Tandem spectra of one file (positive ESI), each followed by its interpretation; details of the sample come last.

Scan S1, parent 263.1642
263.1643 = 100 = C16H23O3+ (precursor)
161.0963 = 13 = C11H13O+ loss of C5H10O2
147.0805 = 12 = C10H11O+ loss of C6H12O2
245.1538 = 12 = C16H21O2+ loss of H2O
203.1432 = 10 = C14H19O+ loss of C2H4O2
119.0856 = 9 = C9H11+ loss of C7H12O3
189.0911 = 9 = C12H13O2+ loss of C4H10O
207.1016 = 9
133.1012 = 7 = C10H13+ loss of C6H10O3
185.1327 = 7 = C14H17+ loss of C2H6O3
159.1169 = 7 = C12H15+ loss of C4H8O3
157.1014 = 6 = C12H13+ loss of C4H10O3
143.0857 = 6 = C11H11+ loss of C5H12O3
245.1173 = 6
107.0856 = 5 = C8H11+ loss of C8H12O3
135.0804 = 5 = C9H11O+ loss of C7H12O2
105.0699 = 5 = C8H9+ loss of C8H14O3
81.0701 = 4 = C6H9+ loss of C10H14O3
227.1433 = 4 = C16H19O+ loss of 2 H2O
145.1013 = 4 = C11H13+ loss of C5H10O3
163.0755 = 4
171.1172 = 4 = C13H15+ loss of C3H8O3
199.1484 = 3 = C15H19+ loss of CH2O2 + H2O
203.1068 = 3 = C13H15O2+ loss of C3H8O
217.1585 = 3 = C15H21O+ loss of CH2O2
93.0700 = 3 = C7H9+ loss of C9H14O3
175.1120 = 3 = C12H15O+ loss of C4H8O2
217.1229 = 3
95.0491 = 3
95.0856 = 3 = C7H11+ loss of C9H12O3
131.0857 = 3 = C10H11+ loss of C6H12O3
121.1012 = 3 = C9H13+ loss of C7H10O3
175.1485 = 3 = C13H19+ loss of C3H4O3
173.1326 = 3 = C13H17+ loss of C3H6O3
109.1013 = 3 = C8H13+ loss of C8H10O3
125.0598 = 3
Result: Level 3: related to the [M+H]+ ion of Damsin, C=C1C(=O)OC2C1CCC(C)C1CCC(=O)C12C, with +CH2 (+14.0157 Da). That gives C16H22O3 ([M+H]+). Treat the relationship as a lead only. Retention 457 s.

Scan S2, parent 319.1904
319.1907 = 100 = C19H27O4+ (precursor)
301.1800 = 75 = C19H25O3+ loss of H2O
301.1439 = 49
145.1011 = 44 = C11H13+ loss of C8H14O4
283.1695 = 41 = C19H23O2+ loss of 2 H2O
107.0855 = 38 = C8H11+
159.1170 = 37 = C12H15+ loss of C7H12O4
81.0700 = 37 = C6H9+
157.1013 = 36 = C12H13+ loss of C7H14O4
171.1168 = 35 = C13H15+ loss of C6H12O4
133.1011 = 35 = C10H13+ loss of C9H14O4
95.0855 = 34 = C7H11+
93.0700 = 33 = C7H9+
121.1011 = 32 = C9H13+ loss of C10H14O4
273.1488 = 32 = C17H21O3+ loss of C2H6O
119.0855 = 32 = C9H11+
109.1012 = 31 = C8H13+
135.0803 = 29 = C9H11O+ loss of C10H16O3
273.1851 = 29 = C18H25O2+ loss of CH2O2
173.1327 = 28 = C13H17+ loss of C6H10O4
241.1227 = 28 = C16H17O2+ loss of C3H10O2
143.0855 = 27 = C11H11+ loss of C8H16O4
255.1377 = 27 = C17H19O2+ loss of C2H8O2
185.1328 = 27 = C14H17+ loss of C5H10O4
149.0962 = 26 = C10H13O+ loss of C9H14O3
301.2162 = 26
213.1274 = 26 = C15H17O+ loss of C4H10O3
259.1703 = 26 = C17H23O2+ loss of C2H4O2
105.0699 = 25 = C8H9+
161.0959 = 25 = C11H13O+ loss of C8H14O3
91.0541 = 25 = C7H7+
131.0854 = 24 = C10H11+ loss of C9H16O4
175.1121 = 24 = C12H15O+ loss of C7H12O3
147.1169 = 24 = C11H15+ loss of C8H12O4
227.1435 = 24 = C16H19O+ loss of C3H8O3
255.1763 = 23
Result: Composition C19H27O4+; not identified further. Retention 459 s.

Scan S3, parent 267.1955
267.1954 = 100 = C16H27O3+ (precursor)
137.0597 = 98 = C8H9O2+ loss of C8H18O
213.1637 = 88 = C16H21+ loss of 3 H2O
249.1850 = 76 = C16H25O2+ loss of H2O
249.1485 = 42
231.1742 = 36 = C16H23O+ loss of 2 H2O
107.0855 = 23 = C8H11+ loss of C8H16O3
175.1118 = 18
133.1011 = 17 = C10H13+ loss of C6H14O3
203.1431 = 17 = C14H19O+ loss of C2H8O2
171.1168 = 17 = C13H15+ loss of C3H12O3
157.1013 = 16
119.0855 = 15 = C9H11+ loss of C7H16O3
231.1388 = 15
147.1168 = 15 = C11H15+ loss of C5H12O3
81.0700 = 15 = C6H9+ loss of C10H18O3
189.1273 = 13 = C13H17O+ loss of C3H10O2
95.0855 = 13 = C7H11+ loss of C9H16O3
121.1012 = 13 = C9H13+ loss of C7H14O3
173.1325 = 12 = C13H17+ loss of C3H10O3
161.0961 = 12
221.1532 = 12 = C14H21O2+ loss of C2H6O
185.1324 = 12 = C14H17+ loss of C2H10O3
135.0804 = 12 = C9H11O+ loss of C7H16O2
149.0962 = 11 = C10H13O+ loss of C6H14O2
213.1310 = 11
109.1011 = 11 = C8H13+ loss of C8H14O3
109.0648 = 11 = C7H9O+ loss of C9H18O2
161.1324 = 10 = C12H17+ loss of C4H10O3
111.0442 = 10 = C6H7O2+ loss of C10H20O
93.0700 = 10 = C7H9+ loss of C9H18O3
175.1481 = 10 = C13H19+ loss of C3H8O3
145.1012 = 9 = C11H13+ loss of C5H14O3
189.1637 = 9 = C14H21+ loss of C2H6O3
105.0698 = 9 = C8H9+ loss of C8H18O3
123.0804 = 9 = C8H11O+ loss of C8H16O2
Result: Composition C16H27O3+; not identified further. Retention 450 s.

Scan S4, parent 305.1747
305.1749 = 100 = C18H25O4+ (precursor)
287.1643 = 58 = C18H23O3+ loss of H2O
201.1273 = 29 = C14H17O+ loss of C4H8O3
159.1168 = 25 = C12H15+ loss of C6H10O4
245.1537 = 23 = C16H21O2+ loss of C2H4O2
259.1693 = 23 = C17H23O2+ loss of CH2O2
151.0754 = 20 = C9H11O2+ loss of C9H14O2
205.1223 = 20 = C13H17O2+ loss of C5H8O2
229.1226 = 19 = C15H17O2+ loss of C3H8O2
269.1538 = 19 = C18H21O2+ loss of 2 H2O
247.1328 = 19 = C15H19O3+ loss of C3H6O
119.0855 = 18 = C9H11+ loss of C9H14O4
107.0855 = 18 = C8H11+ loss of C10H14O4
163.0752 = 17 = C10H11O2+ loss of C8H14O2
241.1583 = 17 = C17H21O+ loss of CH2O2 + H2O
145.1011 = 17 = C11H13+ loss of C7H12O4
203.1065 = 16 = C13H15O2+ loss of C5H10O2
109.0647 = 16 = C7H9O+ loss of C11H16O3
161.0961 = 16 = C11H13O+ loss of C7H12O3
171.1168 = 15 = C13H15+ loss of C5H10O4
133.1010 = 15 = C10H13+ loss of C8H12O4
157.1013 = 15 = C12H13+ loss of C6H12O4
227.1431 = 15 = C16H19O+ loss of C2H6O3
187.1116 = 15 = C13H15O+ loss of C5H10O3
186.1489 = 14
173.1323 = 14 = C13H17+ loss of C5H8O4
105.0698 = 14 = C8H9+
95.0856 = 14 = C7H11+
287.1288 = 14
135.0804 = 14 = C9H11O+ loss of C9H14O3
199.1482 = 13 = C15H19+ loss of C3H6O4
143.0854 = 13 = C11H11+ loss of C7H14O4
185.1326 = 13 = C14H17+ loss of C4H8O4
81.0701 = 13 = C6H9+
93.0699 = 13 = C7H9+
131.0854 = 13 = C10H11+ loss of C8H14O4
Result: Composition C18H25O4+; not identified further. Retention 451 s.

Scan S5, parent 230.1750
198.1488 = 100 = C11H20NO2+ loss of CH4O
135.1168 = 32 = C10H15+ loss of C2H9NO3
153.1274 = 21 = C10H17O+ loss of C2H7NO2
152.1434 = 18 = C10H18N+ loss of C2H6O3
180.1382 = 12 = C11H18NO+ loss of CH6O2
107.0855 = 8 = C8H11+ loss of C4H13NO3
97.0648 = 7 = C6H9O+ loss of C6H15NO2
163.1118 = 6 = C11H15O+ loss of CH9NO2
170.1540 = 6 = C10H20NO+ loss of C2H4O2
93.0699 = 6 = C7H9+ loss of C5H15NO3
95.0855 = 4 = C7H11+ loss of C5H13NO3
81.0700 = 4 = C6H9+ loss of C6H15NO3
Result: Likely formula C12H23NO3 ([M+H]+, ion C12H24NO3+). Likely class: Fatty Acyls. Retention 451 s.

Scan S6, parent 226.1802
226.1795 = 100 = C13H24NO2+ (precursor)
180.1747 = 76 = C12H22N+ loss of CH2O2
163.1482 = 33 = C12H19+ loss of CH5NO2
81.0700 = 31 = C6H9+ loss of C7H15NO2
95.0856 = 28 = C7H11+ loss of C6H13NO2
107.0856 = 24 = C8H11+ loss of C5H13NO2
83.0856 = 20 = C6H11+ loss of C7H13NO2
121.1011 = 20 = C9H13+ loss of C4H11NO2
208.1693 = 18 = C13H22NO+ loss of H2O
173.1324 = 17 = C13H17+ loss of 2 H2O + NH3
93.0700 = 15 = C7H9+ loss of C6H15NO2
97.1012 = 15 = C7H13+ loss of C6H11NO2
181.1588 = 12 = C12H21O+ loss of CH3NO
198.1856 = 11
131.0856 = 9 = C10H11+ loss of C3H13NO2
97.0647 = 8 = C6H9O+ loss of C7H15NO
156.1746 = 8
124.1117 = 7 = C8H14N+ loss of C5H10O2
111.0807 = 7 = C7H11O+ loss of C6H13NO
208.1424 = 7
79.0544 = 7 = C6H7+ loss of C7H17NO2
109.1015 = 7 = C8H13+ loss of C5H11NO2
162.0073 = 6
100.0755 = 6 = C5H10NO+ loss of C8H14O
91.0544 = 6 = C7H7+ loss of C6H17NO2
110.0962 = 6 = C7H12N+ loss of C6H12O2
135.1163 = 5 = C10H15+ loss of C3H9NO2
209.1536 = 5 = C13H21O2+ loss of NH3
114.0910 = 5 = C6H12NO+ loss of C7H12O
149.1323 = 5 = C11H17+ loss of C2H7NO2
165.0903 = 5
123.1164 = 4 = C9H15+ loss of C4H9NO2
190.1584 = 4 = C13H20N+ loss of 2 H2O
86.0598 = 4
147.1166 = 4 = C11H15+ loss of C2H9NO2
125.0956 = 4 = C8H13O+ loss of C5H11NO
Result: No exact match. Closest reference: Brassylic acid, O=C(O)CCCCCCCCCCCC(=O)O ([M+H-H2O]+ 227.1642), shifted by -0.9840 (+HN -O). That gives C13H24NO2+. Reads as O replaced by NH (such as acid to amide). The link is tentative. Retention 450 s.

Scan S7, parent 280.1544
143.0855 = 100 = C11H11+ loss of C4H11NO4
189.0909 = 66 = C12H13O2+ loss of C3H9NO2
217.1224 = 29 = C14H17O2+ loss of CH5NO2
263.1278 = 23 = C15H19O4+ loss of NH3
171.1168 = 16 = C13H15+ loss of C2H7NO4
199.1117 = 8 = C14H15O+ loss of CH7NO3
245.1172 = 7 = C15H17O3+ loss of H2O + NH3
Result: Likely formula C15H18O4 ([M+NH4]+, ion C15H22NO4+). Retention 452 s.

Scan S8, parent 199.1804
199.1806 = 100 = C11H23N2O+ (precursor)
100.0758 = 73 = C5H10NO+ loss of C6H13N
83.0856 = 11 = C6H11+ loss of C5H12N2O
121.1012 = 9 = C9H13+ loss of C2H10N2O
107.0857 = 6 = C8H11+ loss of C3H12N2O
117.1025 = 6 = C5H13N2O+ loss of C6H10
157.1010 = 6
181.1584 = 5
93.0701 = 5 = C7H9+ loss of C4H14N2O
125.0027 = 4
97.1012 = 4 = C7H13+ loss of C4H10N2O
139.0756 = 4
111.0804 = 4 = C7H11O+ loss of C4H12N2
81.0700 = 4 = C6H9+ loss of C5H14N2O
171.1170 = 3
158.0028 = 3
143.0858 = 3
139.1126 = 3 = C9H15O+ loss of C2H8N2
95.0857 = 3 = C7H11+ loss of C4H12N2O
106.9921 = 3
109.1014 = 3 = C8H13+ loss of C3H10N2O
135.1172 = 3 = C10H15+ loss of CH8N2O
181.1225 = 3
Result: Likely formula C11H22N2O ([M+H]+, ion C11H23N2O+). Retention 457 s.

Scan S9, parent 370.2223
335.1851 = 100 = C19H27O5+ loss of H2O + NH3
289.1795 = 21 = C18H25O3+ loss of CH7NO3
317.1744 = 21 = C19H25O4+ loss of 2 H2O + NH3
353.1959 = 18 = C19H29O6+ loss of NH3
307.1902 = 18 = C18H27O4+ loss of CH5NO2
271.1692 = 17 = C18H23O2+ loss of CH9NO4
353.1584 = 15
233.1170 = 14
335.1484 = 13
205.1221 = 12 = C13H17O2+ loss of C6H15NO4
251.1280 = 9 = C14H19O4+ loss of C5H13NO2
135.0803 = 9 = C9H11O+
307.1540 = 9 = C17H23O5+ loss of C2H9NO
299.1638 = 9 = C19H23O3+ loss of H9NO3
119.0857 = 8 = C9H11+
187.1117 = 8 = C13H15O+ loss of C6H17NO5
107.0855 = 7 = C8H11+
289.1436 = 7 = C17H21O4+ loss of C2H11NO2
370.2226 = 6 = C19H32NO6+ (precursor)
121.1010 = 6 = C9H13+
261.1486 = 6 = C16H21O3+ loss of C3H11NO3
261.1843 = 6 = C17H25O2+ loss of C2H7NO4
145.1012 = 6 = C11H13+
93.0698 = 6 = C7H9+
163.1121 = 6 = C11H15O+
275.1634 = 5 = C17H23O3+ loss of C2H9NO3
95.0855 = 5 = C7H11+
133.1013 = 5 = C10H13+
161.0961 = 5 = C11H13O+
257.1540 = 5 = C17H21O2+ loss of C2H11NO4
159.1172 = 5 = C12H15+
109.1012 = 5 = C8H13+
215.1065 = 5
317.1380 = 5
293.1384 = 5 = C16H21O5+ loss of C3H11NO
149.0963 = 5 = C10H13O+
Result: Likely formula C19H28O6 ([M+NH4]+, ion C19H32NO6+). Retention 452 s.

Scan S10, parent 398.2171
363.1802 = 100 = C20H27O6+ loss of H2O + NH3
345.1695 = 63 = C20H25O5+ loss of 2 H2O + NH3
317.1750 = 58 = C19H25O4+ loss of CH7NO3
381.1940 = 55
335.1856 = 50 = C19H27O5+ loss of CH5NO2
321.1695 = 36 = C18H25O5+ loss of C2H7NO2
303.1591 = 33 = C18H23O4+ loss of C2H9NO3
299.1644 = 31 = C19H23O3+ loss of CH9NO4
271.1692 = 28 = C18H23O2+ loss of C2H9NO5
107.0856 = 27 = C8H11+
345.2069 = 27
349.1651 = 25 = C19H25O6+ loss of CH7NO
257.1539 = 25 = C17H21O2+ loss of C3H11NO5
119.0855 = 24 = C9H11+
95.0855 = 24 = C7H11+
289.1797 = 23 = C18H25O3+ loss of C2H7NO4
285.1488 = 23 = C18H21O3+ loss of C2H11NO4
159.1171 = 22 = C12H15+
327.1593 = 22 = C20H23O4+ loss of H9NO3
363.2180 = 22
331.1539 = 21 = C19H23O5+ loss of CH9NO2
93.0700 = 21 = C7H9+
81.0702 = 21 = C6H9+
133.1012 = 20 = C10H13+
145.1012 = 19 = C11H13+
157.1012 = 19 = C12H13+
135.0802 = 19 = C9H11O+
381.1524 = 19
109.1013 = 19 = C8H13+
121.1012 = 19 = C9H13+
109.0647 = 18 = C7H9O+
243.1377 = 18
165.0909 = 18 = C10H13O2+
229.1226 = 17
191.1070 = 17 = C12H15O2+
123.0803 = 17 = C8H11O+
Result: Likely formula C20H28O7 ([M+NH4]+, ion C20H32NO7+). Retention 460 s.

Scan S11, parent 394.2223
161.0962 = 100 = C11H13O+
119.0492 = 60 = C8H7O+
359.1856 = 58 = C21H27O5+ loss of H2O + NH3
377.1964 = 45 = C21H29O6+ loss of NH3
313.1796 = 33 = C20H25O3+ loss of CH7NO3
377.1576 = 33
191.1066 = 27 = C12H15O2+
341.1751 = 27 = C21H25O4+ loss of 2 H2O + NH3
359.1479 = 24
331.1907 = 23 = C20H27O4+ loss of CH5NO2
209.1161 = 22
188.0702 = 21 = C11H10NO2+
202.0859 = 18 = C12H12NO2+ loss of C9H20O4
331.1534 = 17 = C19H23O5+ loss of C2H9NO
394.2240 = 16 = C21H32NO6+ (precursor)
149.0597 = 15 = C9H9O2+
173.0962 = 14 = C12H13O+
295.1696 = 13 = C20H23O2+ loss of CH9NO4
313.1428 = 13 = C19H21O4+ loss of C2H11NO2
285.1852 = 13 = C19H25O2+ loss of C2H7NO4
299.1641 = 13 = C19H23O3+ loss of C2H9NO3
95.0856 = 13 = C7H11+
133.1012 = 13 = C10H13+
87.0442 = 12 = C4H7O2+
101.0597 = 12 = C5H9O2+
271.1696 = 12 = C18H23O2+ loss of C3H9NO4
341.1378 = 12
155.0705 = 12 = C8H11O3+
317.1751 = 11 = C19H25O4+ loss of C2H7NO2
135.0804 = 11 = C9H11O+
171.1167 = 11 = C13H15+
257.1531 = 10 = C17H21O2+ loss of C4H11NO4
95.0490 = 10 = C6H7O+
145.1014 = 10 = C11H13+
121.1013 = 10 = C9H13+
157.1010 = 10 = C12H13+
Result: Composition C21H32NO6+; not identified further. Retention 454 s.

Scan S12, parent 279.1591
279.1591 = 100 = C16H23O4+ (precursor)
182.0939 = 49 = C10H14O3+•
219.1381 = 47 = C14H19O2+ loss of C2H4O2
261.1486 = 28 = C16H21O3+ loss of H2O
79.0544 = 19 = C6H7+
123.0804 = 19 = C8H11O+ loss of C8H12O3
167.0703 = 17 = C9H11O3+ loss of C7H12O
233.1537 = 16 = C15H21O2+ loss of CH2O2
107.0856 = 16 = C8H11+ loss of C8H12O4
145.1013 = 16 = C11H13+ loss of C5H10O4
95.0855 = 16 = C7H11+ loss of C9H12O4
133.1012 = 15 = C10H13+ loss of C6H10O4
173.1326 = 15 = C13H17+ loss of C3H6O4
261.1850 = 14
243.1382 = 14 = C16H19O2+ loss of 2 H2O
97.0649 = 14 = C6H9O+ loss of C10H14O3
119.0857 = 13 = C9H11+ loss of C7H12O4
159.1169 = 13 = C12H15+ loss of C4H8O4
93.0700 = 13 = C7H9+ loss of C9H14O4
109.0648 = 13 = C7H9O+ loss of C9H14O3
149.0964 = 13 = C10H13O+ loss of C6H10O3
201.1272 = 12 = C14H17O+ loss of C2H6O3
215.1435 = 12 = C15H19O+ loss of CH2O2 + H2O
131.0857 = 12 = C10H11+ loss of C6H12O4
81.0700 = 11 = C6H9+ loss of C10H14O4
121.1012 = 11 = C9H13+ loss of C7H10O4
111.0805 = 11 = C7H11O+ loss of C9H12O3
105.0699 = 11 = C8H9+ loss of C8H14O4
135.0804 = 10 = C9H11O+ loss of C7H12O3
149.0235 = 10 = C8H5O3+ loss of C8H18O
187.1483 = 10 = C14H19+ loss of C2H4O4
95.0492 = 10 = C6H7O+ loss of C10H16O3
177.0910 = 9 = C11H13O2+ loss of C5H10O2
187.1121 = 9 = C13H15O+ loss of C3H8O3
173.0963 = 9 = C12H13O+ loss of C4H10O3
175.1120 = 9 = C12H15O+ loss of C4H8O3
Result: Likely formula C16H22O4 ([M+H]+, ion C16H23O4+). Retention 461 s.

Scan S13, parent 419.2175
234.1125 = 100 = C13H16NO3+ loss of C9H15NO3
135.0804 = 26 = C9H11O+
209.1171 = 25 = C12H17O3+
173.0961 = 17 = C12H13O+
201.1119 = 9 = C10H17O4+
129.0546 = 7 = C6H9O3+
202.1155 = 7
111.0441 = 6 = C6H7O2+
161.0960 = 6 = C11H13O+
147.0651 = 5 = C6H11O4+
147.0804 = 4 = C10H11O+
Result: Likely formula C22H27NO6 ([M+NH4]+, ion C22H31N2O6+). Likely class: Benzene and substituted derivatives. Retention 451 s.
Candidates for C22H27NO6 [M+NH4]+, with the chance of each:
  CC(C)(c1ccc(OCC(O)CO)cc1)c1ccc(OCC2CNC(=O)O2)cc1 (in silico) (0.19)
  none of these (0.81)

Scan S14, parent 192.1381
192.1382 = 100 = C12H18NO+ (precursor)
119.0491 = 82 = C8H7O+ loss of C4H11N
100.0756 = 13 = C5H10NO+ loss of C7H8
Result: C12H17NO, seen as [M+H]+; assigned to DEET, CCN(CC)C(=O)c1cccc(C)c1. Likely class: Benzene and substituted derivatives. Retention 450 s.
Candidates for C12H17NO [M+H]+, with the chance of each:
  DEET, CCN(CC)C(=O)c1cccc(C)c1 (0.94)
  none of these (0.06)

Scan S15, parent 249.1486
137.0597 = 100 = C8H9O2+ loss of C7H12O
249.1479 = 39 = C15H21O3+ (precursor)
231.1376 = 22 = C15H19O2+ loss of H2O
107.0855 = 18 = C8H11+ loss of C7H10O3
231.1019 = 17
203.1431 = 17 = C14H19O+ loss of CH2O2
81.0701 = 16 = C6H9+ loss of C9H12O3
185.1324 = 15 = C14H17+ loss of CH2O2 + H2O
189.1271 = 12 = C13H17O+ loss of C2H4O2
119.0855 = 11 = C9H11+ loss of C6H10O3
213.1274 = 11 = C15H17O+ loss of 2 H2O
111.0440 = 11 = C6H7O2+ loss of C9H14O
133.1011 = 10 = C10H13+ loss of C5H8O3
109.0648 = 10 = C7H9O+ loss of C8H12O2
157.1013 = 10 = C12H13+ loss of C3H8O3
147.1167 = 9 = C11H15+ loss of C4H6O3
145.1012 = 9 = C11H13+ loss of C4H8O3
105.0699 = 9 = C8H9+ loss of C7H12O3
79.0545 = 9 = C6H7+ loss of C9H14O3
135.0804 = 9 = C9H11O+ loss of C6H10O2
161.0962 = 8 = C11H13O+ loss of C4H8O2
147.0806 = 8 = C10H11O+ loss of C5H10O2
203.1068 = 8 = C13H15O2+ loss of C2H6O
93.0698 = 8 = C7H9+ loss of C8H12O3
171.1168 = 8 = C13H15+ loss of C2H6O3
95.0854 = 8 = C7H11+ loss of C8H10O3
189.0906 = 7 = C12H13O2+ loss of C3H8O
175.1481 = 7 = C13H19+ loss of C2H2O3
149.0964 = 7 = C10H13O+ loss of C5H8O2
175.1118 = 7 = C12H15O+ loss of C3H6O2
161.1325 = 7 = C12H17+ loss of C3H4O3
143.0854 = 6 = C11H11+ loss of C4H10O3
121.1012 = 6 = C9H13+ loss of C6H8O3
159.1170 = 6 = C12H15+ loss of C3H6O3
151.0756 = 6 = C9H11O2+ loss of C6H10O
185.0961 = 6 = C13H13O+ loss of C2H8O2
Result: Composition C15H21O3+; not identified further. Retention 449 s.

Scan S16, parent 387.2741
277.2164 = 100 = C18H29O2+ loss of C3H10O4
95.0855 = 58 = C7H11+
121.1012 = 46 = C9H13+
81.0701 = 44 = C6H9+
93.0699 = 41 = C7H9+
295.2270 = 36 = C18H31O3+ loss of C3H8O3
85.1013 = 34 = C6H13+
139.1120 = 32 = C9H15O+
107.0856 = 31 = C8H11+
113.0962 = 26 = C7H13O+
109.1014 = 24 = C8H13+
149.0961 = 23 = C10H13O+
147.1168 = 22 = C11H15+
125.0963 = 22 = C8H13O+
105.0699 = 22 = C8H9+
165.1276 = 22 = C11H17O+
119.0854 = 22 = C9H11+
79.0545 = 21 = C6H7+
133.1012 = 21 = C10H13+
97.1011 = 21 = C7H13+
95.0492 = 21 = C6H7O+
135.0805 = 18 = C9H11O+
123.0805 = 18 = C8H11O+
91.0543 = 16 = C7H7+
97.0649 = 16 = C6H9O+
185.1172 = 16 = C10H17O3+
109.0648 = 16 = C7H9O+
145.1012 = 16 = C11H13+
131.0855 = 16 = C10H11+
369.1661 = 16
151.1116 = 15 = C10H15O+
135.1167 = 15 = C10H15+
171.1170 = 13 = C13H15+
141.1277 = 13 = C9H17O+
157.1009 = 13 = C12H13+
99.0803 = 13 = C6H11O+
Result: Composition C21H39O6+; not identified further. Retention 458 s.

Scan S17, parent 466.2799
448.2697 = 100 = C25H38NO6+ loss of H2O
466.2804 = 73 = C25H40NO7+ (precursor)
228.2323 = 20 = C14H30NO+
102.0550 = 17 = C4H8NO2+
84.0445 = 14 = C4H6NO+
234.1492 = 12 = C14H20NO2+
272.2585 = 11 = C16H34NO2+ loss of C9H6O5
124.0758 = 11 = C7H10NO+
142.0863 = 9 = C7H12NO2+
431.2025 = 7
222.1491 = 6 = C13H20NO2+
413.1911 = 5
125.0598 = 5 = C7H9O2+
119.0855 = 5 = C9H11+
385.2013 = 4 = C23H29O5+ loss of C2H11NO2
Result: Composition C25H40NO7+; not identified further. Retention 459 s.

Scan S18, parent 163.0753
105.0336 = 100 = C7H5O+ loss of C3H6O
163.0754 = 31 = C10H11O2+ (precursor)
Result: Composition C10H11O2+; not identified further. Retention 461 s.

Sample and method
Source given for the study: environmental samples
Instrument: Q Exactive
Study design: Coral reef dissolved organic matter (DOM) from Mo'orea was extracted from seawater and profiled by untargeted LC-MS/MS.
Method: Q Exactive LC-MS/MS, PPL extract
Setting: coral reef, Mo'orea
Material: seawater DOM (PPL extract)
Title: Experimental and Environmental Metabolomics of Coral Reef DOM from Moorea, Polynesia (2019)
